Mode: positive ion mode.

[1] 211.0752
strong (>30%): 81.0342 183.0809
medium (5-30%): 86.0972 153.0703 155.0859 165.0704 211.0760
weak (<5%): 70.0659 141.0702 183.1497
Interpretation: The ion is C14H11O2+. RT 721 s.
Peak formulas, by exact mass: 81.0342 C5H5O+ | 153.0703 C12H9+ loss of C2H2O2 | 155.0859 C12H11+ loss of C2O2 | 165.0704 C13H9+ loss of CH2O2 | 183.0809 C13H11O+ loss of CO | 211.0760 C14H11O2+ precursor

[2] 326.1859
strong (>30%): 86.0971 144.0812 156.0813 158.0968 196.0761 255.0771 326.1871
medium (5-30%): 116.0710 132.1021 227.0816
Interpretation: Likely formula C19H23N3O2 ([M+H]+, ion C19H24N3O2+). RT 717 s.
Peak formulas, by exact mass: 86.0971 C5H12N+ | 116.0710 C5H10NO2+ | 132.1021 C6H14NO2+ | 144.0812 C10H10N+ | 156.0813 C11H10N+ | 158.0968 C11H12N+ | 196.0761 C13H10NO+ | 227.0816 C13H11N2O2+ loss of C6H13N | 326.1871 C19H24N3O2+ precursor

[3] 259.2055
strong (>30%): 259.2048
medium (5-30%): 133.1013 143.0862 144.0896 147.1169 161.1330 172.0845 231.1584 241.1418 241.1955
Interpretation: The ion is C18H27O+. RT 746 s.
Peak formulas, by exact mass: 133.1013 C10H13+ | 143.0862 C11H11+ | 147.1169 C11H15+ | 161.1330 C12H17+ loss of C6H10O | 241.1955 C18H25+ loss of H2O | 259.2048 C18H27O+ precursor

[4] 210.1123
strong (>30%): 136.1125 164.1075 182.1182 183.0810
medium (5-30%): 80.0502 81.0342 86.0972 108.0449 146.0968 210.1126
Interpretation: Likely formula C11H15NO3 ([M+H]+, ion C11H16NO3+). Likely class: Carboxylic acids and derivatives. RT 711 s.
Peak formulas, by exact mass: 80.0502 C5H6N+ | 81.0342 C5H5O+ | 86.0972 C5H12N+ | 108.0449 C6H6NO+ | 136.1125 C9H14N+ loss of C2H2O3 | 146.0968 C10H12N+ loss of CH2O2 + H2O | 164.1075 C10H14NO+ loss of CH2O2 | 182.1182 C10H16NO2+ loss of CO | 210.1126 C11H16NO3+ precursor
Ranked candidates for C11H15NO3 [M+H]+: 2-(2-formylpyrrol-1-yl)-4-methylpentanoic acid, CC(C)CC(C(=O)O)n1cccc1C=O (24%) | 2-(2-formylpyrrol-1-yl)-3-methylpentanoic acid, CCC(C)C(C(=O)O)n1cccc1C=O (15%) | 6-(5-formyl-1H-pyrrol-2-yl)hexanoic acid, O=Cc1ccc(CCCCCC(=O)O)[nH]1 (5%) | something else (56%)

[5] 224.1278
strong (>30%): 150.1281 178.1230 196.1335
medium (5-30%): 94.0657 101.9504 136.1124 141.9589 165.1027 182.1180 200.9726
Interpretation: The ion is C12H18NO3+. Likely class: Carboxylic acids and derivatives. RT 726 s.
Peak formulas, by exact mass: 94.0657 C6H8N+ | 136.1124 C9H14N+ loss of C3H4O3 | 150.1281 C10H16N+ loss of C2H2O3 | 178.1230 C11H16NO+ loss of CH2O2 | 182.1180 C10H16NO2+ loss of C2H2O | 196.1335 C11H18NO2+ loss of CO

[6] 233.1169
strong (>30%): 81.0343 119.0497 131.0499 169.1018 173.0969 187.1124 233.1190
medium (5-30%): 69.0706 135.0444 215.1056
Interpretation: The ion is C14H17O3+. RT 745 s.
Peak formulas, by exact mass: 69.0706 C5H9+ | 81.0343 C5H5O+ | 119.0497 C8H7O+ | 131.0499 C9H7O+ | 135.0444 C8H7O2+ loss of C6H10O | 169.1018 C13H13+ loss of CH2O2 + H2O | 173.0969 C12H13O+ loss of C2H4O2 | 187.1124 C13H15O+ loss of CH2O2 | 233.1190 C14H17O3+ precursor

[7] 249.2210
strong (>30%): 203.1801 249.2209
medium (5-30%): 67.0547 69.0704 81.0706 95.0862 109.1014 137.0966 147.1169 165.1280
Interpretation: The ion is C17H29O+. RT 745 s.
Peak formulas, by exact mass: 67.0547 C5H7+ | 69.0704 C5H9+ | 81.0706 C6H9+ | 95.0862 C7H11+ | 109.1014 C8H13+ | 137.0966 C9H13O+ | 147.1169 C11H15+ | 165.1280 C11H17O+ loss of C6H12 | 203.1801 C15H23+ loss of C2H6O | 249.2209 C17H29O+ precursor

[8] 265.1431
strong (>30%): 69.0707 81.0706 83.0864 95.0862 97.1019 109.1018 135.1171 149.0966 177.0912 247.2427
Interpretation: The ion is C15H21O4+. RT 748 s.
Peak formulas, by exact mass: 69.0707 C5H9+ | 81.0706 C6H9+ | 83.0864 C6H11+ | 95.0862 C7H11+ | 97.1019 C7H13+ | 109.1018 C8H13+ | 135.1171 C10H15+ | 149.0966 C10H13O+ | 177.0912 C11H13O2+ loss of C4H8O2

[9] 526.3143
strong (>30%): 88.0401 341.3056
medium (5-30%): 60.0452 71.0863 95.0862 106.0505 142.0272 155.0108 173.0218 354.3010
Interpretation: [M+H]+ of C24H48NO9P. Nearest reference: LPS 18:0; the fit is partial. Class: lysophosphatidylserine. RT 750 s.
Peak formulas, by exact mass: 95.0862 C7H11+ | 106.0505 C3H8NO3+ | 155.0108 C3H8O5P+ | 173.0218 C3H10O6P+ | 341.3056 C21H41O3+ | 354.3010 C21H40NO3+

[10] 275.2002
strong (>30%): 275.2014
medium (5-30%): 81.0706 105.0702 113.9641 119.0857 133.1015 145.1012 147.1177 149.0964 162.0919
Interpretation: The ion is C18H27O2+. RT 736 s.
Peak formulas, by exact mass: 81.0706 C6H9+ | 105.0702 C8H9+ | 119.0857 C9H11+ | 133.1015 C10H13+ | 145.1012 C11H13+ | 147.1177 C11H15+ | 149.0964 C10H13O+ | 275.2014 C18H27O2+ precursor

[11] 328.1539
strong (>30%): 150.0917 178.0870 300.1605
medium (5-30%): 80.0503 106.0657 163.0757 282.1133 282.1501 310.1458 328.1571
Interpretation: The ion is C19H22NO4+. RT 720 s.
Peak formulas, by exact mass: 80.0503 C5H6N+ | 106.0657 C7H8N+ | 150.0917 C9H12NO+ | 163.0757 C10H11O2+ | 178.0870 C10H12NO2+ | 282.1133 C17H16NO3+ loss of C2H6O | 282.1501 C18H20NO2+ loss of CH2O2 | 300.1605 C18H22NO3+ loss of CO | 310.1458 C19H20NO3+ loss of H2O | 328.1571 C19H22NO4+ precursor

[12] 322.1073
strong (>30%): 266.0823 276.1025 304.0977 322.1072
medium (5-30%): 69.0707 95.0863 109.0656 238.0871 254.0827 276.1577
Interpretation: The ion is C19H16NO4+. RT 711 s.
Peak formulas, by exact mass: 69.0707 C5H9+ | 109.0656 C7H9O+ | 238.0871 C15H12NO2+ loss of C4H4O2 | 254.0827 C15H12NO3+ loss of C4H4O | 266.0823 C16H12NO3+ loss of C3H4O | 276.1025 C18H14NO2+ loss of CH2O2 | 304.0977 C19H14NO3+ loss of H2O | 322.1072 C19H16NO4+ precursor

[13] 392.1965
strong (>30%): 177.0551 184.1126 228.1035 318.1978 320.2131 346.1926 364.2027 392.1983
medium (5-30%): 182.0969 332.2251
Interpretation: The ion is C23H26N3O3+. RT 740 s.
Peak formulas, by exact mass: 177.0551 C10H9O3+ | 182.0969 C13H12N+ | 184.1126 C13H14N+ | 228.1035 C14H14NO2+ | 318.1978 C21H24N3+ loss of C2H2O3 | 320.2131 C21H26N3+ loss of C2O3 | 346.1926 C22H24N3O+ loss of CH2O2 | 364.2027 C22H26N3O2+ loss of CO | 392.1983 C23H26N3O3+ precursor

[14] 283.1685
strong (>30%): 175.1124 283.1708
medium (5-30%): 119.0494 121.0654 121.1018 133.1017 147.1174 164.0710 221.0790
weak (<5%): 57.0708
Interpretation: The ion is C19H23O2+. RT 745 s.
Peak formulas, by exact mass: 57.0708 C4H9+ | 119.0494 C8H7O+ | 121.0654 C8H9O+ | 121.1018 C9H13+ | 133.1017 C10H13+ | 147.1174 C11H15+ | 175.1124 C12H15O+ | 283.1708 C19H23O2+ precursor

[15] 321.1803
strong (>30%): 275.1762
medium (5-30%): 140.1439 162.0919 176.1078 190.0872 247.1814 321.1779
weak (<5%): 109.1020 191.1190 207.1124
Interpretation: The ion is C17H25N2O4+. RT 749 s.
Peak formulas, by exact mass: 109.1020 C8H13+ | 140.1439 C9H18N+ | 162.0919 C10H12NO+ | 176.1078 C11H14NO+ | 190.0872 C11H12NO2+ | 191.1190 C11H15N2O+ | 247.1814 C15H23N2O+ loss of C2H2O3 | 275.1762 C16H23N2O2+ loss of CH2O2

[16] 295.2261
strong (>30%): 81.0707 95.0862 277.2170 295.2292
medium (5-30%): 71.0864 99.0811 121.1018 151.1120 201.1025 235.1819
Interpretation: Likely formula C18H30O3 ([M+H]+, ion C18H31O3+). RT 727 s.
Peak formulas, by exact mass: 71.0864 C5H11+ | 81.0707 C6H9+ | 95.0862 C7H11+ | 99.0811 C6H11O+ | 121.1018 C9H13+ | 151.1120 C10H15O+ | 277.2170 C18H29O2+ loss of H2O | 295.2292 C18H31O3+ precursor

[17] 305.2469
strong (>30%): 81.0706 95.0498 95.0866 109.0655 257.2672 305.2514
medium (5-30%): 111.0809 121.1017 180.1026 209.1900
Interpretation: The ion is C20H33O2+. RT 746 s.
Peak formulas, by exact mass: 81.0706 C6H9+ | 95.0498 C6H7O+ | 95.0866 C7H11+ | 109.0655 C7H9O+ | 111.0809 C7H11O+ | 121.1017 C9H13+ | 209.1900 C14H25O+ loss of C6H8O | 305.2514 C20H33O2+ precursor

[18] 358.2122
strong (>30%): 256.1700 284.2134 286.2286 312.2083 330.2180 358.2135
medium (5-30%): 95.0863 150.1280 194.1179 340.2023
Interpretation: Best formula C20H27N3O3 as [M+H]+; not identified further. RT 751 s.
Peak formulas, by exact mass: 95.0863 C7H11+ | 150.1280 C10H16N+ | 194.1179 C11H16NO2+ | 256.1700 C17H22NO+ | 284.2134 C18H26N3+ loss of C2H2O3 | 286.2286 C18H28N3+ loss of C2O3 | 312.2083 C19H26N3O+ loss of CH2O2 | 330.2180 C19H28N3O2+ loss of CO | 340.2023 C20H26N3O2+ loss of H2O | 358.2135 C20H28N3O3+ precursor

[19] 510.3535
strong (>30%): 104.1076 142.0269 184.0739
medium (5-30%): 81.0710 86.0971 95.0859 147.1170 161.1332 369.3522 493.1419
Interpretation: Level 3: LPC 17:0 | C25H52NO7P | [M+H]+. Branching and the place of the chain on the backbone are not determined. RT 731 s.
Peak formulas, by exact mass: 81.0710 C6H9+ | 86.0971 C5H12N+ | 95.0859 C7H11+ | 104.1076 C5H14NO+ | 142.0269 C2H9NO4P+ | 147.1170 C11H15+ | 161.1332 C12H17+ | 184.0739 C5H15NO4P+

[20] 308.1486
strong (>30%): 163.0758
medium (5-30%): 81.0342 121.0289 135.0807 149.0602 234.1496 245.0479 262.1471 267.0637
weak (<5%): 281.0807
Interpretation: The ion is C16H22NO5+. RT 729 s.
Peak formulas, by exact mass: 81.0342 C5H5O+ | 121.0289 C7H5O2+ | 135.0807 C9H11O+ | 149.0602 C9H9O2+ | 163.0758 C10H11O2+ | 234.1496 C14H20NO2+ loss of C2H2O3

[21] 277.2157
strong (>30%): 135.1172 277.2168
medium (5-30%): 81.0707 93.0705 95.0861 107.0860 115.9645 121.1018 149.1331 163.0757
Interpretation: The ion is C18H29O2+. RT 733 s.
Peak formulas, by exact mass: 81.0707 C6H9+ | 93.0705 C7H9+ | 95.0861 C7H11+ | 107.0860 C8H11+ | 121.1018 C9H13+ | 135.1172 C10H15+ | 149.1331 C11H17+ | 163.0757 C10H11O2+ | 277.2168 C18H29O2+ precursor

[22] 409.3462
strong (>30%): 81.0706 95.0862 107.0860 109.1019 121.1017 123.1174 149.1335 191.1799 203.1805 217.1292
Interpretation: The ion is C29H45O+. RT 750 s.
Peak formulas, by exact mass: 81.0706 C6H9+ | 95.0862 C7H11+ | 107.0860 C8H11+ | 109.1019 C8H13+ | 121.1017 C9H13+ | 123.1174 C9H15+ | 149.1335 C11H17+ | 191.1799 C14H23+ | 203.1805 C15H23+

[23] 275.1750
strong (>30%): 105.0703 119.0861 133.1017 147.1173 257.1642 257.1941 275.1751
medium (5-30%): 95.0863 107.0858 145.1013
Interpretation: Best ion formula, uncertain: C16H23N2O2+. RT 727 s.
Peak formulas, by exact mass: 95.0863 C7H11+ | 105.0703 C8H9+ | 107.0858 C8H11+ | 119.0861 C9H11+ | 133.1017 C10H13+ | 145.1013 C11H13+ | 147.1173 C11H15+ | 275.1751 C16H23N2O2+ precursor

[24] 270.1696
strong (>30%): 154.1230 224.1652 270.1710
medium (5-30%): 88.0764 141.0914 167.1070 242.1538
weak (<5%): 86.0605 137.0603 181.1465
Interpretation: Likely formula C14H23NO4 ([M+H]+, ion C14H24NO4+). RT 737 s.
Peak formulas, by exact mass: 86.0605 C4H8NO+ | 88.0764 C4H10NO+ | 137.0603 C8H9O2+ | 141.0914 C8H13O2+ | 154.1230 C9H16NO+ | 167.1070 C10H15O2+ | 224.1652 C13H22NO2+ loss of CH2O2 | 270.1710 C14H24NO4+ precursor

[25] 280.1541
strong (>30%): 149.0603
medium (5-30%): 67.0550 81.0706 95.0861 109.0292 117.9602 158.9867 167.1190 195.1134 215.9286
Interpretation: The ion is C15H22NO4+. RT 748 s.
Peak formulas, by exact mass: 67.0550 C5H7+ | 81.0706 C6H9+ | 95.0861 C7H11+ | 109.0292 C6H5O2+ | 149.0603 C9H9O2+

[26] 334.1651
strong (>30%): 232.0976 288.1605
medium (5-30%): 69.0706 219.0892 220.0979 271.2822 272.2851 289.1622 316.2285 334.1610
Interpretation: Likely formula C18H23NO5 ([M+H]+, ion C18H24NO5+). Likely class: Carboxylic acids and derivatives. RT 747 s.
Peak formulas, by exact mass: 69.0706 C5H9+ | 220.0979 C12H14NO3+ | 232.0976 C13H14NO3+ | 288.1605 C17H22NO3+ loss of CH2O2

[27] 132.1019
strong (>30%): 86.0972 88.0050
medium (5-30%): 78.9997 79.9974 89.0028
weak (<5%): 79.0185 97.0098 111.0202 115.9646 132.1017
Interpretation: Likely formula C6H13NO2 ([M+H]+, ion C6H14NO2+). RT 748 s.
Peak formulas, by exact mass: 86.0972 C5H12N+ loss of CH2O2 | 132.1017 C6H14NO2+ precursor
Ranked candidates for C6H13NO2 [M+H]+: Leucine, CC(C)CC(N)C(=O)O (13%) | Isoleucine, CCC(C)C(N)C(=O)O (6%) | Norleucine, CCCCC(N)C(=O)O (4%) | something else (77%)

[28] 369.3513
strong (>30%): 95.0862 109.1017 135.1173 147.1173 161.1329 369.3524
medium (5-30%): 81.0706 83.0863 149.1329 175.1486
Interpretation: The ion is C27H45+. Likely class: Steroids and steroid derivatives. RT 731 s.
Peak formulas, by exact mass: 81.0706 C6H9+ | 83.0863 C6H11+ | 95.0862 C7H11+ | 109.1017 C8H13+ | 135.1173 C10H15+ | 147.1173 C11H15+ | 149.1329 C11H17+ | 161.1329 C12H17+ | 175.1486 C13H19+ | 369.3524 C27H45+ precursor

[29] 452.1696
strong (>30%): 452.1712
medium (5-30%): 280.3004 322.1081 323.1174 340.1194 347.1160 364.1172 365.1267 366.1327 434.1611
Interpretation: The ion is C25H26NO7+. RT 726 s.
Peak formulas, by exact mass: 322.1081 C19H16NO4+ | 323.1174 C19H17NO4+• | 340.1194 C19H18NO5+ | 347.1160 C21H17NO4+• | 365.1267 C21H19NO5+• | 434.1611 C25H24NO6+ loss of H2O | 452.1712 C25H26NO7+ precursor

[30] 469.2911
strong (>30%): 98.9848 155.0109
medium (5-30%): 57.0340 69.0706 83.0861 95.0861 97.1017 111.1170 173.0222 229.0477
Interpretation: [M+H]+ of LPG O-16:1, C22H45O8P. RT 728 s.
Peak formulas, by exact mass: 57.0340 C3H5O+ | 69.0706 C5H9+ | 83.0861 C6H11+ | 95.0861 C7H11+ | 97.1017 C7H13+ | 98.9848 H4O4P+ | 111.1170 C8H15+ | 155.0109 C3H8O5P+ | 173.0222 C3H10O6P+ | 229.0477 C6H14O7P+

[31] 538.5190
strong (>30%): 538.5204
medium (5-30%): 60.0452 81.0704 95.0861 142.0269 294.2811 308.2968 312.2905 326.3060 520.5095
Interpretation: The ion is C34H68NO3+. RT 720 s.
Peak formulas, by exact mass: 60.0452 C2H6NO+ | 81.0704 C6H9+ | 95.0861 C7H11+ | 294.2811 C19H36NO+ | 308.2968 C20H38NO+ | 312.2905 C19H38NO2+ | 326.3060 C20H40NO2+ | 520.5095 C34H66NO2+ loss of H2O | 538.5204 C34H68NO3+ precursor

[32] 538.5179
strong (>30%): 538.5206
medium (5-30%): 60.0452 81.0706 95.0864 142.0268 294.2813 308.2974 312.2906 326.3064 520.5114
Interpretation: The ion is C34H68NO3+. RT 743 s.
Peak formulas, by exact mass: 60.0452 C2H6NO+ | 81.0706 C6H9+ | 95.0864 C7H11+ | 294.2813 C19H36NO+ | 312.2906 C19H38NO2+ | 326.3064 C20H40NO2+ | 520.5114 C34H66NO2+ loss of H2O | 538.5206 C34H68NO3+ precursor

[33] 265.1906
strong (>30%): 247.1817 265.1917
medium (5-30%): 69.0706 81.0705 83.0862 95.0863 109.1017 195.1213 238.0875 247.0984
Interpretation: The ion is C15H25N2O2+. RT 727 s.
Peak formulas, by exact mass: 69.0706 C5H9+ | 81.0705 C6H9+ | 83.0862 C6H11+ | 95.0863 C7H11+ | 109.1017 C8H13+ | 247.1817 C15H23N2O+ loss of H2O | 265.1917 C15H25N2O2+ precursor

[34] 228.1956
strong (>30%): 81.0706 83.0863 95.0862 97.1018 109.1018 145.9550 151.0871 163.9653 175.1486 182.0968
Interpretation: The ion is C13H26NO2+. RT 751 s.
Peak formulas, by exact mass: 81.0706 C6H9+ | 83.0863 C6H11+ | 95.0862 C7H11+ | 97.1018 C7H13+ | 109.1018 C8H13+ | 175.1486 C13H19+ loss of 2 H2O + NH3

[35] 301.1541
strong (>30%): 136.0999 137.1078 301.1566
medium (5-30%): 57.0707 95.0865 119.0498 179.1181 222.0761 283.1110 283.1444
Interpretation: Best ion formula, uncertain: C17H21N2O3+. RT 735 s.
Peak formulas, by exact mass: 57.0707 C4H9+ | 95.0865 C7H11+ | 119.0498 C8H7O+ | 136.0999 C8H12N2+• | 137.1078 C8H13N2+ | 179.1181 C10H15N2O+ | 283.1444 C17H19N2O2+ loss of H2O | 301.1566 C17H21N2O3+ precursor

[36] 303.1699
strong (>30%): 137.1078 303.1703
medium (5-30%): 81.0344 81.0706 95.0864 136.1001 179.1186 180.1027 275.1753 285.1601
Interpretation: The ion is C17H23N2O3+. RT 735 s.
Peak formulas, by exact mass: 81.0344 C5H5O+ | 81.0706 C6H9+ | 95.0864 C7H11+ | 136.1001 C8H12N2+• | 137.1078 C8H13N2+ | 179.1186 C10H15N2O+ | 180.1027 C10H14NO2+ | 285.1601 C17H21N2O2+ loss of H2O | 303.1703 C17H23N2O3+ precursor

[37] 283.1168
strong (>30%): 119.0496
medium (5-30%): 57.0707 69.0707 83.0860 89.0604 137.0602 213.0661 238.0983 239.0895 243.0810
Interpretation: Likely formula C14H18O6 ([M+H]+, ion C14H19O6+). Likely class: Benzene and substituted derivatives. RT 735 s.
Peak formulas, by exact mass: 57.0707 C4H9+ | 69.0707 C5H9+ | 83.0860 C6H11+ | 89.0604 C4H9O2+ | 119.0496 C8H7O+ | 137.0602 C8H9O2+

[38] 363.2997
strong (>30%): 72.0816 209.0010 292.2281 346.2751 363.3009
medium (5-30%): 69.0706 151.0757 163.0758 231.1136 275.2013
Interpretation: Likely formula C22H38N2O2 ([M+H]+, ion C22H39N2O2+). RT 712 s.
Peak formulas, by exact mass: 69.0706 C5H9+ | 72.0816 C4H10N+ | 151.0757 C9H11O2+ | 163.0758 C10H11O2+ | 275.2013 C18H27O2+ loss of C4H12N2 | 292.2281 C18H30NO2+ loss of C4H9N | 346.2751 C22H36NO2+ loss of NH3 | 363.3009 C22H39N2O2+ precursor

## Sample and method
Source given for the study: cereal vinegar sediment (food)
MS platform: Q Exactive HF-X
Extract: 80% methanol
Material: cereal vinegar sediment
Method: positive mode, HSS T3, Q Exactive HF-X
Project: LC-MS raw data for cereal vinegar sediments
